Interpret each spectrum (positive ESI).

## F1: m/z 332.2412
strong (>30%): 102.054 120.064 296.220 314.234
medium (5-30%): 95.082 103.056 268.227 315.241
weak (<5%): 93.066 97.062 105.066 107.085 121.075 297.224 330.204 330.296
Level 3: related to the [M+H]+ ion of Thr-C13:0, CCCCCCCCCCCCC(=O)NC(C(=O)O)C(C)O, with +O (+15.9949 Da). (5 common, 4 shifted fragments) So [M+H]+ of C17H33NO5. The link is tentative. It comes off at 810 s.
Annotated peaks: m/z 314.234 C17H32NO4+ (H2O lost) | m/z 268.227 C16H30NO2+ (CH2O2 + H2O lost) | m/z 120.064 C4H10NO3+ | m/z 102.054 C4H8NO2+

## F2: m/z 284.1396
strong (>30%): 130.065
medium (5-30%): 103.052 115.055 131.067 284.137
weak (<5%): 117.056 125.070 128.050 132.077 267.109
Putatively cyclo(L-Trp-L-Pro) (C16H17N3O2, [M+H]+): O=C1NC(Cc2c[nH]c3ccccc23)C(=O)N2CCCC12. Class: Carboxylic acids and derivatives. It comes off at 564 s.
Annotated peaks: m/z 284.137 precursor | m/z 132.077 C4H10N3O2+ | m/z 130.065 C9H8N+ indolylmethyl (quinolinium) | m/z 125.070 C6H9N2O+

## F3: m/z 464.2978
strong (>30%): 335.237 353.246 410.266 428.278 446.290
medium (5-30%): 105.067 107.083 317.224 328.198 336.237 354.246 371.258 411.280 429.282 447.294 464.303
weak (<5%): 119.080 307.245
C26H42NO6+; most likely C26H41NO6 as [M+H]+. No structure assigned. Class: Steroids and steroid derivatives. Confidence 0.91. It comes off at 783 s.
Annotated peaks: m/z 464.303 precursor | m/z 446.290 C26H40NO5+ (H2O lost) | m/z 428.278 C26H38NO4+ (2 H2O lost) | m/z 410.266 C26H36NO3+ (3 H2O lost) | m/z 371.258 C24H35O3+ (C2H7NO3 lost) | m/z 353.246 C24H33O2+ | m/z 336.237 C16H34NO6+ | m/z 335.237 C24H31O+ | m/z 317.224 C24H29+ | m/z 307.245 C16H35O5+ | m/z 107.083 C8H11+
Possible structures for C26H41NO6 [M+H]+ (probability): 0.18 7-oxo-glycodeoxycholate, CC(CCC(=O)NCC(=O)O)C1CCC2C3C(=O)CC4CC(O)CCC4(C)C3CC(O)C12C | 0.82 other

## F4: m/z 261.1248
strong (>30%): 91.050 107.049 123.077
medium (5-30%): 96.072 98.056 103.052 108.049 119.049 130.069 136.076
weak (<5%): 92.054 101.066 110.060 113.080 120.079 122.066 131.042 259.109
[M+H]+ of C14H16N2O3: cyclo(tyrosyl-prolyl), O=C1NC(Cc2ccc(O)cc2)C(=O)N2CCCC12, or an isomer much like it. Class: Carboxylic acids and derivatives. Confidence 0.93. It comes off at 319 s.
Annotated peaks: m/z 136.076 C8H10NO+ | m/z 123.077 C3H11N2O3+ | m/z 120.079 C8H10N+ | m/z 119.049 C8H7O+ | m/z 107.049 C7H7O+ | m/z 91.050 C2H7N2O2+
Possible structures for C14H16N2O3 [M+H]+ (probability): 0.93 cyclo(tyrosyl-prolyl), O=C1NC(Cc2ccc(O)cc2)C(=O)N2CCCC12 | 0.07 other

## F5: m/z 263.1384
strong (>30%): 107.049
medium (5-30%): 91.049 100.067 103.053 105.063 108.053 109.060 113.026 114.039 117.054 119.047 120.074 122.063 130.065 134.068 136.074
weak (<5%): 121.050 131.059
C14H19N2O3+; most likely C14H18N2O3 as [M+H]+. No structure assigned. Confidence 0.92. It comes off at 402 s.
Annotated peaks: m/z 136.074 C8H10NO+ | m/z 131.059 C8H7N2+ | m/z 130.065 C9H8N+ | m/z 117.054 C5H9O3+ | m/z 109.060 C2H9N2O3+ | m/z 107.049 C7H7O+ | m/z 103.053 C8H7+ | m/z 91.049 C2H7N2O2+

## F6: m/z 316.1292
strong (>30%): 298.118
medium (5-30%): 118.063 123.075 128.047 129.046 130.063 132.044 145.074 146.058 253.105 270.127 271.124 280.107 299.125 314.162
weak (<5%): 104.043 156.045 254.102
C16H18N3O4+; most likely C16H17N3O4 as [M+H]+. No structure assigned. Confidence 0.92. It comes off at 397 s.
Annotated peaks: m/z 298.118 C16H16N3O3+ (H2O lost) | m/z 280.107 C16H14N3O2+ (2 H2O lost) | m/z 156.045 C10H6NO+ | m/z 146.058 C9H8NO+ | m/z 145.074 C9H9N2+ | m/z 132.044 C8H6NO+ | m/z 123.075 C3H11N2O3+
Possible structures for C16H17N3O4 [M+H]+ (probability): 0.19 Asperochramide D, O=C1NC(CC2(O)C(=O)Nc3ccccc32)C(=O)N2CCCC12 | 0.03 O=C1C2CCCN2C(=O)C2(O)CC3(O)c4ccccc4NC3N12 (in silico) | 0.03 O=C1C2C(O)C3(O)c4ccccc4NC3N2C(=O)C2CCCN12 (in silico) | 0.75 other

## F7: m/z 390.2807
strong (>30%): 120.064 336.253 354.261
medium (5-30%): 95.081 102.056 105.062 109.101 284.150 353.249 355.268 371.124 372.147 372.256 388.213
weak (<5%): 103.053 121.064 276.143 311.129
C20H40NO6+; most likely C20H39NO6 as [M+H]+. No structure assigned. Confidence 0.94. It comes off at 730 s.
Annotated peaks: m/z 354.261 C20H36NO4+ (2 H2O lost) | m/z 336.253 C20H34NO3+ (3 H2O lost) | m/z 276.143 C12H22NO6+ | m/z 121.064 C8H9O+ | m/z 120.064 C4H10NO3+ | m/z 109.101 C8H13+ | m/z 103.053 C8H7+ | m/z 102.056 C4H8NO2+
Possible structures for C20H39NO6 [M+H]+ (probability): 0.06 CC(O)C(NC(=O)CCCCCCCC(O)CCCCCCCO)C(=O)O (in silico) | 0.04 CC(O)C(NC(=O)CCCCCCCCC(O)CCCCCCO)C(=O)O (in silico) | 0.04 CCCCCCC(O)C(O)CCCCCCCC(=O)NC(C(=O)O)C(C)O (in silico) | 0.86 other

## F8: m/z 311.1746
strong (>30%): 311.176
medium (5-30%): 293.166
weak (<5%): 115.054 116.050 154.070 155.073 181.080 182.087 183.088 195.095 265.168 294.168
C19H23N2O2+; most likely C19H22N2O2 as [M+H]+. No structure assigned. Confidence 0.95. It comes off at 625 s.
Annotated peaks: m/z 311.176 precursor | m/z 293.166 C19H21N2O+ (H2O lost) | m/z 265.168 C18H21N2+ (CH2O2 lost) | m/z 116.050 C8H6N+ | m/z 115.054 C9H7+
Possible structures for C19H22N2O2 [M+H]+ (probability): 0.17 O=C(O)CCCCCCCc1nccc2c1[nH]c1ccccc12 (in silico) | 0.12 9-cyclopenta[f]indazol-3-ylnonanoic acid, O=C(O)CCCCCCCCC1=NN=c2cc3c(cc21)=CC=C3 | 0.71 other

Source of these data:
Organism: Bacillus axarquiensis
Instrument: micrOTOF-Q II
This injection: medium: A1 liquid medium; insecticidal activity class: C; extract: ethyl acetate; method: C18 reverse phase, ESI positive, micrOTOF-Q II; material: bacterial culture extract
Title: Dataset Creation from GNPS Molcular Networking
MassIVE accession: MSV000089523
